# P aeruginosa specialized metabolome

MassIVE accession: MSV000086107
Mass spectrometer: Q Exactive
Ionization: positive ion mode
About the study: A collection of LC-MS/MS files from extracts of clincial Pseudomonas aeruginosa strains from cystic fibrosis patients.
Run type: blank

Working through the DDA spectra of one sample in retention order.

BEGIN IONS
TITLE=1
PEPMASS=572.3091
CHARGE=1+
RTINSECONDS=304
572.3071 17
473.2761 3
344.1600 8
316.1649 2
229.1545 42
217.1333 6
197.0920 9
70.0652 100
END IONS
Likely formula C29H41N5O7 ([M+H]+, ion C29H42N5O7+).
Assigned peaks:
  572.3071: C29H42N5O7+ precursor
  344.1600: C18H22N3O4+
  229.1545: C11H21N2O3+
  217.1333: C13H17N2O+
  197.0920: C9H13N2O3+
  70.0652: C4H8N+

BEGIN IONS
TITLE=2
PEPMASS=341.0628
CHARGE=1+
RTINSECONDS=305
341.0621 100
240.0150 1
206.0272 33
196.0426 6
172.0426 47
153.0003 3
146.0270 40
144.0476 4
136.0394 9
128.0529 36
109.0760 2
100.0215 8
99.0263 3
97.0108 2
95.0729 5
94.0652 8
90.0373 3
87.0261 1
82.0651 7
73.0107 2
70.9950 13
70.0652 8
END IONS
Likely formula C14H16N2O4S2 ([M+H]+, ion C14H17N2O4S2+). Likely class: Carboxylic acids and derivatives.
Assigned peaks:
  341.0621: C14H17N2O4S2+ precursor
  206.0272: C10H8NO2S+ (loss of C4H9NO2S)
  196.0426: C9H10NO2S+ (loss of C5H7NO2S)
  172.0426: C7H10NO2S+ (loss of C7H7NO2S)
  153.0003: C7H5O2S+ (loss of C7H12N2O2S)
  146.0270: C5H8NO2S+ (loss of C9H9NO2S)
  144.0476: C6H10NOS+ (loss of C8H7NO3S)
  136.0394: C7H6NO2+
  128.0529: C6H10NS+
  109.0760: C6H9N2+
  100.0215: C4H6NS+
  99.0263: C5H7S+
  97.0108: C5H5S+
  94.0652: C6H8N+
  90.0373: C3H8NS+
  82.0651: C5H8N+
  73.0107: C3H5S+
  70.9950: C3H3S+
  70.0652: C4H8N+

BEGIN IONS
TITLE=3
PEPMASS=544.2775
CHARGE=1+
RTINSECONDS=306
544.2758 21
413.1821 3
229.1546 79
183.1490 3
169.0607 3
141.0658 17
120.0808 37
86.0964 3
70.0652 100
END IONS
Ion formula C27H38N5O7+; adduct and structure open.
Assigned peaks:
  544.2758: C27H38N5O7+ precursor
  229.1546: C11H21N2O3+
  141.0658: C6H9N2O2+
  120.0808: C8H10N+
  70.0652: C4H8N+

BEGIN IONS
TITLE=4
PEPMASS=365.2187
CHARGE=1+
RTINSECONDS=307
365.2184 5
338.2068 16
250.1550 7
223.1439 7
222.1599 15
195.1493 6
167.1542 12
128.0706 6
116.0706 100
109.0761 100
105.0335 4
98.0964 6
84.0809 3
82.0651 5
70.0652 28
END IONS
Likely formula C18H28N4O4 ([M+H]+, ion C18H29N4O4+).
Assigned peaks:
  365.2184: C18H29N4O4+ precursor
  338.2068: C17H28N3O4+ (loss of HCN)
  250.1550: C13H20N3O2+ (loss of C5H9NO2)
  223.1439: C12H19N2O2+ (loss of C6H10N2O2)
  222.1599: C12H20N3O+ (loss of C6H9NO3)
  195.1493: C11H19N2O+ (loss of C7H10N2O3)
  167.1542: C10H19N2+ (loss of C8H10N2O4)
  128.0706: C6H10NO2+
  116.0706: C5H10NO2+
  109.0761: C6H9N2+
  105.0335: C7H5O+
  98.0964: C6H12N+
  82.0651: C5H8N+
  70.0652: C4H8N+

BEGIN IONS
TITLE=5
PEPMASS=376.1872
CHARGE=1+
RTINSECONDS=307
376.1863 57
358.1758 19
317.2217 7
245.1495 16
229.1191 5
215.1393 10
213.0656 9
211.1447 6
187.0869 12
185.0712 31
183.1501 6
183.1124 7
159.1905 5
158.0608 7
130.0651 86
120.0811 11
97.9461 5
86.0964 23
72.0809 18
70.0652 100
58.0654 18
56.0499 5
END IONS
Ion formula C19H26N3O5+; adduct and structure open.
Assigned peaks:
  376.1863: C19H26N3O5+ precursor
  358.1758: C19H24N3O4+ (loss of H2O)
  245.1495: C11H21N2O4+ (loss of C8H5NO)
  229.1191: C10H17N2O4+ (loss of C9H9NO)
  215.1393: C10H19N2O3+ (loss of C9H7NO2)
  213.0656: C12H9N2O2+ (loss of C7H17NO3)
  211.1447: C11H19N2O2+ (loss of C8H7NO3)
  187.0869: C11H11N2O+ (loss of C8H15NO4)
  185.0712: C11H9N2O+ (loss of C8H17NO4)
  183.1501: C10H19N2O+ (loss of C9H7NO4)
  183.1124: C9H15N2O2+ (loss of C10H11NO3)
  158.0608: C10H8NO+
  130.0651: C9H8N+
  120.0811: C8H10N+
  86.0964: C5H12N+
  72.0809: C4H10N+
  70.0652: C4H8N+
  58.0654: C3H8N+
  56.0499: C3H6N+

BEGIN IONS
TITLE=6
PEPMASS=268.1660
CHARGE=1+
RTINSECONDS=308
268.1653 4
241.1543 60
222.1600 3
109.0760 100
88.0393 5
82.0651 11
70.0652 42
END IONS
Likely formula C13H21N3O3 ([M+H]+, ion C13H22N3O3+).
Possible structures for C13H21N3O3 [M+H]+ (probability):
  0.13 CC(C)CC(NC(=O)C1CCCN1CC#N)C(=O)O (in silico)
  0.87 none of these
Assigned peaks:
  268.1653: C13H22N3O3+ precursor
  241.1543: C12H21N2O3+ (loss of HCN)
  109.0760: C6H9N2+ (loss of C7H13NO3)
  88.0393: C3H6NO2+ (loss of C10H16N2O)
  82.0651: C5H8N+ (loss of C8H14N2O3)
  70.0652: C4H8N+ (loss of C9H14N2O3)

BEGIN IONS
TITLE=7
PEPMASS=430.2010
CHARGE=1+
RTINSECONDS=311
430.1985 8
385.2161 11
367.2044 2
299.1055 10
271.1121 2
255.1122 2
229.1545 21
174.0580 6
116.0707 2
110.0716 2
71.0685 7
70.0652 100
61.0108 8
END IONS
Likely formula C19H31N3O6S ([M+H]+, ion C19H32N3O6S+).
Assigned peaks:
  430.1985: C19H32N3O6S+ precursor
  299.1055: C13H19N2O4S+ (loss of C6H13NO2)
  229.1545: C11H21N2O3+
  174.0580: C7H12NO2S+
  70.0652: C4H8N+
  61.0108: C2H5S+

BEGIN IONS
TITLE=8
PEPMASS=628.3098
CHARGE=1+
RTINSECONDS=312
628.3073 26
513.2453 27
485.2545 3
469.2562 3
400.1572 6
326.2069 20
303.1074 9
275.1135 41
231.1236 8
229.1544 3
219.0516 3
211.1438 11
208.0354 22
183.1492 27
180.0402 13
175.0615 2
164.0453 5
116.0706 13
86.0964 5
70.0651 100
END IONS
Likely formula C30H41N7O8 ([M+H]+, ion C30H42N7O8+).
Assigned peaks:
  628.3073: C30H42N7O8+ precursor
  513.2453: C25H33N6O6+ (loss of C5H9NO2)
  400.1572: C14H22N7O7+
  326.2069: C16H28N3O4+
  303.1074: C13H19O8+
  211.1438: C11H19N2O2+
  208.0354: C8H6N3O4+
  183.1492: C10H19N2O+
  180.0402: C7H6N3O3+
  164.0453: C7H6N3O2+
  116.0706: C5H10NO2+
  86.0964: C5H12N+
  70.0651: C4H8N+

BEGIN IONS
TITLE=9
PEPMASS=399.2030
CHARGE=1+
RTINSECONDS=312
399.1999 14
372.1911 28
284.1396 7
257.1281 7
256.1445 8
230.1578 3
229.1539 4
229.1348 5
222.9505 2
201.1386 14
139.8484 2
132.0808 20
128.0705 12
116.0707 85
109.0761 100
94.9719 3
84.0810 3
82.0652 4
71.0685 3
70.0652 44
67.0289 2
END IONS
Likely formula C21H26N4O4 ([M+H]+, ion C21H27N4O4+).
Possible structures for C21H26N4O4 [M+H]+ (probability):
  0.17 N#CCN1CCCC1C(=O)NC(Cc1ccccc1)C(=O)N1CCCC1C(=O)O (in silico)
  0.83 none of these
Assigned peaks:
  399.1999: C21H27N4O4+ precursor
  372.1911: C20H26N3O4+ (loss of HCN)
  284.1396: C16H18N3O2+ (loss of C5H9NO2)
  257.1281: C15H17N2O2+ (loss of C6H10N2O2)
  256.1445: C15H18N3O+ (loss of C6H9NO3)
  229.1539: C11H21N2O3+ (loss of C10H6N2O)
  201.1386: C13H17N2+ (loss of C8H10N2O4)
  132.0808: C9H10N+
  128.0705: C6H10NO2+
  116.0707: C5H10NO2+
  109.0761: C6H9N2+
  82.0652: C5H8N+
  70.0652: C4H8N+

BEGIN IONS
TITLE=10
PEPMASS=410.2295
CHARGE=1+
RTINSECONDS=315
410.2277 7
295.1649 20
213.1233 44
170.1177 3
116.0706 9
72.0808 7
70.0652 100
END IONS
Likely formula C20H31N3O6 ([M+H]+, ion C20H32N3O6+). Likely class: Carboxylic acids and derivatives.
Possible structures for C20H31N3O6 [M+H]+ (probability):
  0.10 CC(C)(C)OC(=O)N1CCCC1C(=O)N1CCCC1C(=O)N1CCCC1C(=O)O
  0.06 CC(C)C(=O)C(=O)NC(C(=O)N1CCCC1C(=O)N1CCCC1C(=O)O)C(C)C (in silico)
  0.84 none of these
Assigned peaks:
  410.2277: C20H32N3O6+ precursor
  295.1649: C15H23N2O4+ (loss of C5H9NO2)
  213.1233: C10H17N2O3+ (loss of C10H15NO3)
  116.0706: C5H10NO2+
  72.0808: C4H10N+
  70.0652: C4H8N+

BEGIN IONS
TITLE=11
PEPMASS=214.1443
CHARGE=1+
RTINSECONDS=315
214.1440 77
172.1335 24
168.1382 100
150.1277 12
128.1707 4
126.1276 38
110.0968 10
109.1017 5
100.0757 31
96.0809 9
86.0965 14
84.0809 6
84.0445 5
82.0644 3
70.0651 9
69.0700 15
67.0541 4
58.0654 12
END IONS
Likely formula C11H19NO3 ([M+H]+, ion C11H20NO3+).
Possible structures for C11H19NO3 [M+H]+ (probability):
  0.30 4-methyl-2-[[(Z)-4-oxopent-2-en-2-yl]amino]pentanoic acid, CC(=O)C=C(C)NC(CC(C)C)C(=O)O
  0.03 CCC(C)C(NC(C)=CC(C)=O)C(=O)O (in silico)
  0.67 none of these
Assigned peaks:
  214.1440: C11H20NO3+ precursor
  172.1335: C9H18NO2+ (loss of C2H2O)
  168.1382: C10H18NO+ (loss of CH2O2)
  150.1277: C10H16N+ (loss of CH2O2 + H2O)
  126.1276: C8H16N+ (loss of C3H4O3)
  110.0968: C7H12N+ (loss of C4H8O3)
  109.1017: C8H13+ (loss of C3H7NO3)
  100.0757: C5H10NO+ (loss of C6H10O2)
  96.0809: C6H10N+ (loss of C5H10O3)
  86.0965: C5H12N+ (loss of C6H8O3)
  84.0809: C5H10N+ (loss of C6H10O3)
  84.0445: C4H6NO+ (loss of C7H14O2)
  70.0651: C4H8N+ (loss of C7H12O3)
  69.0700: C5H9+ (loss of C6H11NO3)
  67.0541: C5H7+ (loss of C6H13NO3)
  58.0654: C3H8N+ (loss of C8H12O3)

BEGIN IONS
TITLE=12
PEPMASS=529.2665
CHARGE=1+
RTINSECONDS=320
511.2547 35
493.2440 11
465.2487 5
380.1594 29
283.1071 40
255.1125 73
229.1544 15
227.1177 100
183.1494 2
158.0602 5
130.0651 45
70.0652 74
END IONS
Ion formula C27H37N4O7+; adduct and structure open. Another ion of the same compound would help confirm this.
Assigned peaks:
  511.2547: C27H35N4O6+ (loss of H2O)
  493.2440: C27H33N4O5+ (loss of 2 H2O)
  465.2487: C26H33N4O4+ (loss of CH2O2 + H2O)
  380.1594: C21H22N3O4+ (loss of C6H15NO3)
  283.1071: C16H15N2O3+
  255.1125: C15H15N2O2+
  229.1544: C11H21N2O3+
  227.1177: C14H15N2O+
  158.0602: C10H8NO+
  130.0651: C9H8N+
  70.0652: C4H8N+
